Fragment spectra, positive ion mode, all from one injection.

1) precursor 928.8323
> {81.071, 9145} "C6H9+"
> {83.086, 4702} "C6H11+"
> {85.102, 2839} "C6H13+"
> {93.070, 3647} "C7H9+"
> {95.086, 9999} "C7H11+"
> {97.102, 3510} "C7H13+"
> {107.086, 2473} "C8H11+"
> {109.102, 4924} "C8H13+"
> {121.101, 5097} "C9H13+"
> {123.117, 2729} "C9H15+"
> {135.117, 3286} "C10H15+"
> {149.132, 2241} "C11H17+"
> {313.273, 2098}
> {577.519, 8969}
> {605.550, 3757}
> {627.534, 2253}
> {629.551, 8202}
> {655.566, 5947}
Result: Level 3: TG 56:4 | C59H106O6 | [M+NH4]+. Retention 1967 s.

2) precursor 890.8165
> {81.071, 4289} "C6H9+"
> {83.086, 3593} "C6H11+"
> {85.102, 1317} "C6H13+"
> {95.086, 5385} "C7H11+"
> {97.102, 2888} "C7H13+"
> {109.102, 3064} "C8H13+"
> {111.117, 1178} "C8H15+"
> {121.101, 1337} "C9H13+"
> {123.117, 1463} "C9H15+"
> {135.117, 1279} "C10H15+"
> {239.238, 1096} "C16H31O+"
> {265.253, 1037} "C18H33O+"
> {279.268, 992}
> {577.519, 7817}
> {591.535, 9999}
> {603.536, 938} "C39H71O4+"
> {605.549, 825}
> {617.549, 6362}
Result: Level 3: TG 53:2 | C56H104O6 | [M+NH4]+. Only the total of carbons and double bonds is known. Retention 1968 s.

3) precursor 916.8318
> {79.055, 799} "C6H7+"
> {81.071, 3901} "C6H9+"
> {83.086, 3093} "C6H11+"
> {93.070, 1038} "C7H9+"
> {95.086, 4353} "C7H11+"
> {97.102, 2383} "C7H13+"
> {109.102, 2795} "C8H13+"
> {111.117, 1131} "C8H15+"
> {121.101, 2071} "C9H13+"
> {123.117, 1079} "C9H15+"
> {135.117, 1789} "C10H15+"
> {265.253, 1427} "C18H33O+"
> {577.519, 1446}
> {589.520, 1338} "C38H69O4+"
> {603.534, 4782}
> {617.550, 9999}
> {631.569, 1142} "C41H75O4+"
> {643.566, 973}
Result: Level 3: TG 55:3 | C58H106O6 | [M+NH4]+. Retention 1973 s.

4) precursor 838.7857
> {81.071, 2250} "C6H9+"
> {83.086, 1658} "C6H11+"
> {85.102, 1570} "C6H13+"
> {90.978, 351}
> {95.086, 3025} "C7H11+"
> {97.102, 1263} "C7H13+"
> {109.102, 1887} "C8H13+"
> {111.117, 399}
> {123.117, 1020} "C9H15+"
> {137.132, 412} "C10H17+"
> {158.964, 627}
> {226.951, 2269}
> {239.237, 1337}
> {362.927, 399}
> {537.487, 363}
> {551.503, 5258}
> {565.519, 9999} "C36H69O4+"
Result: Lipid: TG 49:0 (C52H100O6, [M+NH4]+). Retention 1988 s.

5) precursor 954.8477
> {81.071, 7446} "C6H9+"
> {83.086, 4294} "C6H11+"
> {85.102, 4409} "C6H13+"
> {91.055, 2600} "C7H7+"
> {93.071, 2568} "C7H9+"
> {95.086, 9999} "C7H11+"
> {97.102, 3435} "C7H13+"
> {105.070, 2856} "C8H9+"
> {109.102, 6845} "C8H13+"
> {119.086, 3049} "C9H11+"
> {121.101, 3012} "C9H13+"
> {123.117, 3144} "C9H15+"
> {131.086, 2837} "C10H11+"
> {133.101, 2683} "C10H13+"
> {551.504, 4379} "C35H67O4+"
> {579.535, 8051}
> {653.548, 4882}
> {681.581, 7821}
Result: triacylglycerol; TG 58:5; C61H108O6; [M+NH4]+. Retention 1992 s.

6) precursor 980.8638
> {81.071, 8407} "C6H9+"
> {83.086, 4687} "C6H11+"
> {85.102, 4211} "C6H13+"
> {91.055, 3222} "C7H7+"
> {93.071, 3274} "C7H9+"
> {95.086, 9999} "C7H11+"
> {97.102, 3225} "C7H13+"
> {105.070, 2563} "C8H9+"
> {109.102, 5307} "C8H13+"
> {119.086, 2470} "C9H11+"
> {121.102, 2685} "C9H13+"
> {131.085, 3254} "C10H11+"
> {133.102, 2202} "C10H13+"
> {135.117, 2001} "C10H15+"
> {145.101, 2373} "C11H13+"
> {239.237, 2037}
> {551.502, 9164}
> {707.598, 8036} "C47H79O4+"
Result: Likely formula C63H110O6 ([M+NH4]+, ion C63H114NO6+). Class: Glycerolipids. Retention 1992 s.

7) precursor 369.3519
> {81.071, 3352} "C6H9+"
> {83.086, 1527} "C6H11+"
> {95.086, 3813} "C7H11+"
> {97.102, 1367} "C7H13+"
> {107.086, 1443} "C8H11+"
> {109.102, 3789} "C8H13+"
> {121.101, 1583} "C9H13+"
> {123.117, 1622} "C9H15+"
> {133.101, 1520} "C10H13+"
> {135.117, 4204} "C10H15+"
> {147.117, 5292} "C11H15+"
> {149.133, 3208} "C11H17+"
> {161.132, 6689} "C12H17+"
> {163.148, 1490} "C12H19+"
> {175.148, 2810} "C13H19+ (loss of C14H26)"
> {189.164, 1511} "C14H21+ (loss of C13H24)"
> {215.179, 1642}
> {369.352, 9999} "C27H45+ precursor"
Result: Composition C27H45+; not identified further. Possibly formed in the source. Retention 1998 s.

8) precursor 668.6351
> {81.071, 1359} "C6H9+"
> {83.086, 831} "C6H11+"
> {95.086, 1841} "C7H11+"
> {97.102, 840} "C7H13+"
> {105.070, 1290} "C8H9+"
> {109.102, 2104} "C8H13+"
> {121.101, 963} "C9H13+"
> {123.117, 939} "C9H15+"
> {135.117, 2129} "C10H15+"
> {147.117, 3320} "C11H15+"
> {149.133, 1265} "C11H17+"
> {161.132, 3320} "C12H17+"
> {175.148, 1360} "C13H19+"
> {189.164, 946} "C14H21+"
> {215.180, 1257} "C16H23+"
> {233.227, 768} "C17H29+"
> {243.210, 1374}
> {369.351, 9999}
Result: Lipid: CE 18:1 (C45H78O2, [M+NH4]+). Retention 2003 s.

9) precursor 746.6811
> {81.071, 1296} "C6H9+"
> {83.086, 953} "C6H11+"
> {95.086, 2145} "C7H11+"
> {105.070, 944} "C8H9+"
> {109.102, 2187} "C8H13+"
> {123.117, 1011} "C9H15+"
> {133.101, 951} "C10H13+"
> {135.117, 2375} "C10H15+"
> {147.117, 3930} "C11H15+"
> {149.133, 1315} "C11H17+"
> {161.133, 3195} "C12H17+"
> {175.148, 1764} "C13H19+"
> {189.164, 1269}
> {203.180, 1044} "C15H23+"
> {215.179, 1074}
> {369.352, 9999}
> {384.326, 2578}
> {401.353, 1506}
Result: Lipid: CE 24:4 (C51H84O2, [M+NH4]+). Retention 2006 s.

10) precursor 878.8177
> {81.071, 2287} "C6H9+"
> {83.086, 1902} "C6H11+"
> {85.102, 1861} "C6H13+"
> {95.086, 3244} "C7H11+"
> {97.102, 1659} "C7H13+"
> {109.102, 2096} "C8H13+"
> {111.117, 552} "C8H15+"
> {121.101, 456} "C9H13+"
> {123.117, 1067} "C9H15+"
> {135.117, 423} "C10H15+"
> {137.133, 458} "C10H17+"
> {239.237, 1244} "C16H31O+"
> {293.284, 701} "C20H37O+"
> {551.504, 6137} "C35H67O4+"
> {577.520, 1490} "C37H69O4+"
> {579.536, 1401} "C37H71O4+"
> {605.551, 9999} "C39H73O4+"
> {878.812, 685} "C55H108NO6+ precursor"
Result: Level 3: TG 52:1 | C55H104O6 | [M+NH4]+. Retention 2007 s.

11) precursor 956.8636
> {81.071, 7465} "C6H9+"
> {83.086, 4787} "C6H11+"
> {85.102, 1833} "C6H13+"
> {93.070, 2032} "C7H9+"
> {95.086, 9999} "C7H11+"
> {97.102, 3952} "C7H13+"
> {109.102, 5829} "C8H13+"
> {121.101, 3796} "C9H13+"
> {123.117, 1850} "C9H15+"
> {135.117, 2700} "C10H15+"
> {265.253, 2106} "C18H33O+"
> {577.520, 5156} "C37H69O4+"
> {603.536, 3740} "C39H71O4+"
> {629.552, 2356} "C41H73O4+"
> {631.569, 2494} "C41H75O4+"
> {657.580, 9477}
> {659.597, 1778}
> {683.600, 4067} "C45H79O4+"
Result: Level 3: TG 58:4 | C61H110O6 | [M+NH4]+. Retention 2009 s.

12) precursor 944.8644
> {79.055, 663} "C6H7+"
> {81.071, 3913} "C6H9+"
> {83.086, 3308} "C6H11+"
> {93.070, 1820} "C7H9+"
> {95.086, 5234} "C7H11+"
> {97.102, 3047} "C7H13+"
> {107.086, 1611} "C8H11+"
> {109.101, 2729} "C8H13+"
> {121.101, 2863} "C9H13+"
> {135.117, 3435} "C10H15+"
> {149.133, 831} "C11H17+"
> {265.252, 888}
> {603.532, 3357}
> {617.548, 5092}
> {631.566, 4343}
> {645.581, 9999}
> {659.589, 684}
> {673.613, 1560}
Result: [M+NH4]+ of TG 57:3, C60H110O6 (rule-based lipid annotation). Retention 2016 s.

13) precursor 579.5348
> {81.071, 5488} "C6H9+"
> {83.086, 3867} "C6H11+"
> {85.102, 6201} "C6H13+"
> {95.086, 8451} "C7H11+"
> {97.102, 2885} "C7H13+"
> {99.117, 205}
> {109.102, 4292} "C8H13+"
> {111.117, 1113} "C8H15+"
> {113.133, 205}
> {123.117, 2081} "C9H15+"
> {125.133, 250}
> {137.132, 831} "C10H17+"
> {151.149, 220}
> {239.000, 618}
> {239.237, 1659} "C16H31O+"
> {267.269, 341} "C18H35O+"
> {306.988, 207}
> {579.534, 9999} "C37H71O4+ precursor"
Result: Composition C37H71O4+; not identified further. Class: Glycerolipids. Retention 2026 s.

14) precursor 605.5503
> {81.071, 3506} "C6H9+"
> {83.086, 3249} "C6H11+"
> {85.102, 2544} "C6H13+"
> {90.977, 623}
> {95.086, 6010} "C7H11+"
> {97.102, 3091} "C7H13+"
> {109.102, 3872} "C8H13+"
> {111.117, 1359} "C8H15+"
> {121.102, 1337} "C9H13+"
> {123.117, 1172} "C9H15+"
> {129.987, 1488}
> {135.117, 1405} "C10H15+"
> {149.132, 647} "C11H17+"
> {158.964, 606}
> {265.253, 1166} "C18H33O+"
> {265.962, 1290}
> {308.295, 1216}
> {605.552, 9999} "C39H73O4+ precursor"
Result: Likely formula C39H74O5 ([M+H-H2O]+, ion C39H73O4+). Class: Glycerolipids. Retention 2029 s.

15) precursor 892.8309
> {81.071, 3698} "C6H9+"
> {83.086, 3415} "C6H11+"
> {85.102, 2337} "C6H13+"
> {95.086, 5327} "C7H11+"
> {97.102, 2837} "C7H13+"
> {109.102, 3261} "C8H13+"
> {111.117, 1306} "C8H15+"
> {123.117, 1904} "C9H15+"
> {239.236, 1531}
> {307.310, 1482}
> {308.292, 3637}
> {309.298, 1529}
> {551.504, 3908} "C35H67O4+"
> {577.519, 2910}
> {591.533, 1994}
> {593.550, 4409}
> {605.550, 1470}
> {619.565, 9999}
Result: [M+NH4]+ of TG 53:1, C56H106O6 (rule-based lipid annotation). Retention 2033 s.

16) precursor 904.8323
> {81.071, 6161} "C6H9+"
> {83.086, 4357} "C6H11+"
> {85.102, 3371} "C6H13+"
> {95.086, 9999} "C7H11+"
> {97.102, 3591} "C7H13+"
> {109.102, 5375} "C8H13+"
> {121.101, 1675} "C9H13+"
> {123.117, 2367} "C9H15+"
> {239.236, 2221}
> {313.273, 2219}
> {341.305, 1427}
> {551.504, 2258} "C35H67O4+"
> {577.522, 2295} "C37H69O4+"
> {579.535, 7900}
> {603.534, 7016}
> {605.549, 6503}
> {607.567, 1755} "C39H75O4+"
> {631.566, 7914}
Result: Level 3: TG 54:2 | C57H106O6 | [M+NH4]+. Retention 2035 s.

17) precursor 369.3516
> {81.071, 4702} "C6H9+"
> {95.086, 4301} "C7H11+"
> {97.102, 1749} "C7H13+"
> {107.086, 1600} "C8H11+"
> {109.102, 3647} "C8H13+"
> {111.117, 1568} "C8H15+"
> {119.086, 1664} "C9H11+"
> {133.101, 1666} "C10H13+"
> {135.117, 3889} "C10H15+"
> {147.117, 6191} "C11H15+"
> {149.132, 2497} "C11H17+"
> {161.132, 6982} "C12H17+"
> {175.148, 3025} "C13H19+ (loss of C14H26)"
> {198.185, 6542}
> {215.180, 2184} "C16H23+ (loss of C11H22)"
> {215.212, 1629}
> {243.210, 1545}
> {369.352, 9999} "C27H45+ precursor"
Result: Composition C27H45+; not identified further. Retention 2036 s.
Candidates, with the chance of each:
- 0.29 Cholesterol, CC(C)CCCC(C)C1CCC2C3CC=C4CC(O)CCC4(C)C3CCC12C as [M+H-H2O]+
- 0.10 5-beta-cholestan-3-beta,6-beta-diol, CC(C)CCCC(C)C1CCC2C3CC(O)C4CC(O)CCC4(C)C3CCC12C as [M+H-2H2O]+
- 0.05 CC(C)CCCC(C)C1CCC2C3CCC4CC(O)CC(O)C4(C)C3CCC12C as [M+H-2H2O]+
- 0.04 5beta-cholestane-3alpha,7alpha-diol, CC(C)CCCC(C)C1CCC2C3C(O)CC4CC(O)CCC4(C)C3CCC12C as [M+H-2H2O]+
- 0.03 5alpha-Hydroxycholesterol, CC(C)CCCC(C)C1CCC2C3CCC4(O)CC(O)CCC4(C)C3CCC12C as [M+H-2H2O]+
- 0.49 something else

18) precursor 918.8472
> {81.071, 6284} "C6H9+"
> {83.086, 6108} "C6H11+"
> {85.102, 2395} "C6H13+"
> {95.086, 8656} "C7H11+"
> {97.102, 4611} "C7H13+"
> {109.101, 5117} "C8H13+"
> {111.117, 2470} "C8H15+"
> {121.101, 3293} "C9H13+"
> {123.117, 2739} "C9H15+"
> {135.117, 2671} "C10H15+"
> {575.502, 2539}
> {577.517, 3288}
> {591.534, 4069}
> {605.550, 5092}
> {617.549, 3061}
> {619.565, 9999}
> {633.581, 6235}
> {645.581, 5419}
Result: [M+NH4]+ of TG 55:2, C58H108O6 (rule-based lipid annotation). Retention 2037 s.

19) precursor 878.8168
> {81.071, 3811} "C6H9+"
> {83.086, 2400} "C6H11+"
> {85.102, 2527} "C6H13+"
> {92.105, 1215}
> {95.086, 6098} "C7H11+"
> {97.102, 2854} "C7H13+"
> {109.101, 2900} "C8H13+"
> {111.117, 924} "C8H15+"
> {121.102, 1771} "C9H13+"
> {123.117, 1231} "C9H15+"
> {135.117, 1231} "C10H15+"
> {239.237, 1380}
> {265.252, 895}
> {267.269, 958} "C18H35O+"
> {551.502, 1319}
> {577.519, 8905}
> {579.534, 9999}
> {605.550, 7890}
Result: Lipid: TG 52:1 (C55H104O6, [M+NH4]+). Retention 2042 s.

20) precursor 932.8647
> {81.071, 5585} "C6H9+"
> {83.086, 4663} "C6H11+"
> {85.102, 2663} "C6H13+"
> {95.086, 8505} "C7H11+"
> {97.102, 4558} "C7H13+"
> {109.102, 5346} "C8H13+"
> {111.117, 1256} "C8H15+"
> {121.101, 1780} "C9H13+"
> {123.117, 2373} "C9H15+"
> {135.117, 1848} "C10H15+"
> {239.236, 1387}
> {321.315, 1736}
> {549.487, 3784}
> {577.519, 9213}
> {605.549, 5947}
> {633.581, 9032}
> {659.597, 9999}
> {661.615, 1930} "C43H81O4+"
Result: [M+NH4]+ of TG 56:2, C59H110O6 (rule-based lipid annotation). Retention 2044 s.

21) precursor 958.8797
> {81.071, 3459} "C6H9+"
> {83.086, 2885} "C6H11+"
> {93.070, 981} "C7H9+"
> {95.086, 4699} "C7H11+"
> {97.102, 2715} "C7H13+"
> {109.102, 2790} "C8H13+"
> {111.117, 1247} "C8H15+"
> {121.101, 2090} "C9H13+"
> {123.117, 1581} "C9H15+"
> {135.117, 1940} "C10H15+"
> {265.253, 1623} "C18H33O+"
> {575.503, 2262}
> {577.519, 1632}
> {603.533, 2993}
> {631.565, 3213}
> {659.597, 9999}
> {685.610, 1283}
> {687.628, 2091}
Result: triacylglycerol; TG 58:3; C61H112O6; [M+NH4]+. Only the total of carbons and double bonds is known. Retention 2046 s.

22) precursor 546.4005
> {80.949, 569}
> {85.102, 2162} "C6H13+"
> {87.045, 502} "C4H7O2+"
> {89.060, 9999}
> {91.055, 6337} "C7H7+"
> {107.050, 6254} "C7H7O+"
> {121.065, 3772} "C8H9O+"
> {133.065, 7621} "C9H9O+"
> {133.086, 6606}
> {147.080, 712} "C10H11O+"
> {165.091, 2976} "C10H13O2+"
> {177.112, 1656}
> {181.086, 1919} "C10H13O3+"
> {197.096, 2348}
> {209.117, 764}
> {247.207, 4050} "C17H27O+"
> {271.132, 984}
> {291.232, 4270}
Result: Likely formula C29H52O8 ([M+NH4]+, ion C29H56NO8+). Class: Phenol ethers. Retention 2062 s.
Candidates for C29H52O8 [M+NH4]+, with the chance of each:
- 0.45 CCCCCCCCCc1ccc(OCCOCCOCCOCCOCCOCCOCCO)cc1
- 0.21 CCCCCCCCCc1ccccc1OCCOCCOCCOCCOCCOCCOCCO
- 0.34 something else

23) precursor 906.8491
> {81.071, 4704} "C6H9+"
> {83.086, 3510} "C6H11+"
> {85.102, 3144} "C6H13+"
> {95.086, 6738} "C7H11+"
> {97.102, 3298} "C7H13+"
> {109.102, 4289} "C8H13+"
> {111.117, 1516} "C8H15+"
> {121.101, 899} "C9H13+"
> {123.117, 2060} "C9H15+"
> {137.132, 1194} "C10H17+"
> {226.952, 1125}
> {239.237, 1382} "C16H31O+"
> {551.505, 2308} "C35H67O4+"
> {577.518, 4665}
> {579.535, 4560} "C37H71O4+"
> {605.550, 6943}
> {607.566, 5385}
> {633.581, 9999}
Result: Lipid: TG 54:1 (C57H108O6, [M+NH4]+). Retention 2070 s.

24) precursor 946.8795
> {81.071, 6269} "C6H9+"
> {83.086, 5893} "C6H11+"
> {85.102, 2790} "C6H13+"
> {95.086, 9999} "C7H11+"
> {97.102, 3872} "C7H13+"
> {109.102, 4497} "C8H13+"
> {111.117, 2345} "C8H15+"
> {121.102, 1920} "C9H13+"
> {123.117, 2040} "C9H15+"
> {135.117, 1203} "C10H15+"
> {239.237, 1252}
> {549.490, 2435} "C35H65O4+"
> {563.504, 2356}
> {577.519, 8363}
> {591.533, 1262}
> {647.598, 9257} "C42H79O4+"
> {673.611, 9818}
> {675.625, 3293}
Result: Likely formula C60H112O6 ([M+NH4]+, ion C60H116NO6+). Class: Glycerolipids. Retention 2073 s.

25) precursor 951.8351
> {81.071, 265} "C6H9+"
> {83.087, 243} "C6H11+"
> {90.977, 289}
> {95.086, 396} "C7H11+"
> {97.101, 310} "C7H13+"
> {105.071, 907} "C8H9+"
> {109.102, 236} "C8H13+"
> {158.964, 262}
> {384.326, 1179}
> {386.342, 1925}
> {491.343, 225}
> {561.875, 222}
> {577.521, 271}
> {599.503, 417} "C37H68NaO4+"
> {647.596, 320} "C40H80NaO4+"
> {669.583, 890}
> {695.597, 423} "C44H80NaO4+"
> {951.834, 9999} "C60H112NaO6+ precursor"
Result: Tentative composition C60H112NaO6+. Retention 2073 s.

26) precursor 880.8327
> {81.071, 2453} "C6H9+"
> {83.086, 2106} "C6H11+"
> {85.102, 2364} "C6H13+"
> {95.086, 4191} "C7H11+"
> {97.102, 1850} "C7H13+"
> {109.102, 2242} "C8H13+"
> {111.117, 662} "C8H15+"
> {123.117, 1598} "C9H15+"
> {137.133, 713} "C10H17+"
> {195.037, 487}
> {200.952, 1772}
> {239.237, 1267}
> {336.927, 941}
> {523.472, 1061}
> {551.505, 3620} "C35H67O4+"
> {579.535, 7065}
> {607.566, 9999}
> {635.595, 778}
Result: Level 3: TG 52:0 | C55H106O6 | [M+NH4]+. Retention 2078 s.

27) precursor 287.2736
> {81.071, 2771} "C6H9+"
> {83.086, 1393} "C6H11+"
> {93.070, 1763} "C7H9+ (loss of C14H26)"
> {95.086, 4265} "C7H11+ (loss of C14H24)"
> {107.086, 2198} "C8H11+ (loss of C13H24)"
> {109.102, 3008} "C8H13+ (loss of C13H22)"
> {119.086, 1404} "C9H11+ (loss of C12H24)"
> {121.101, 2472} "C9H13+ (loss of C12H22)"
> {123.117, 1673} "C9H15+ (loss of C12H20)"
> {133.101, 2466} "C10H13+ (loss of C11H22)"
> {135.117, 3874} "C10H15+ (loss of C11H20)"
> {147.117, 2944} "C11H15+ (loss of C10H20)"
> {149.133, 1688} "C11H17+ (loss of C10H18)"
> {161.132, 3281}
> {175.148, 4751} "C13H19+ (loss of C8H16)"
> {189.164, 1835}
> {191.179, 1721}
> {287.273, 9999} "C21H35+ precursor"
Result: Composition C21H35+; not identified further. Retention 2106 s.

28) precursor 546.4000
> {85.102, 1037} "C6H13+"
> {87.045, 1021} "C4H7O2+"
> {89.060, 9999}
> {91.055, 6425} "C7H7+"
> {105.070, 875} "C8H9+"
> {107.050, 6699} "C7H7O+"
> {121.065, 4484} "C8H9O+"
> {133.065, 8261} "C9H9O+"
> {133.086, 6230}
> {147.081, 972} "C10H11O+"
> {165.091, 2895} "C10H13O2+"
> {181.087, 3093} "C10H13O3+"
> {197.096, 2644} "C14H13O+"
> {216.922, 1716}
> {226.952, 913}
> {247.205, 3386}
> {271.133, 1712}
> {291.233, 3957} "C19H31O2+"
Result: Likely formula C29H52O8 ([M+NH4]+, ion C29H56NO8+). Class: Phenol ethers. Retention 2111 s.
Candidates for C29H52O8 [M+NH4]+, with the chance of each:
- 0.45 CCCCCCCCCc1ccc(OCCOCCOCCOCCOCCOCCOCCO)cc1
- 0.21 CCCCCCCCCc1ccccc1OCCOCCOCCOCCOCCOCCOCCO
- 0.34 something else

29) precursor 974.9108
> {81.071, 1170} "C6H9+"
> {83.086, 1027} "C6H11+"
> {90.977, 1671}
> {92.105, 391}
> {95.086, 1305} "C7H11+"
> {97.102, 955} "C7H13+"
> {109.102, 462} "C8H13+"
> {121.101, 452} "C9H13+"
> {158.964, 2658}
> {226.951, 9999}
> {294.939, 779}
> {362.926, 3869}
> {363.361, 375}
> {430.914, 1802}
> {577.519, 2539}
> {591.535, 392}
> {675.630, 2124} "C44H83O4+"
> {701.647, 1341} "C46H85O4+"
Result: Lipid: TG 59:2 (C62H116O6, [M+NH4]+). Retention 2119 s.

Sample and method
Organism or sample type: Homo sapiens
Acquired on: Exactive (Thermo Scientific)
Sample: strain: HepG2; treatment: palmitate; extract: chloroform/methanol; material: hepatoma cells
Title: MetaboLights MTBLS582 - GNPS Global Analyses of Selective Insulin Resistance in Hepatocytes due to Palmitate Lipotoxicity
Tags: Homo sapiens
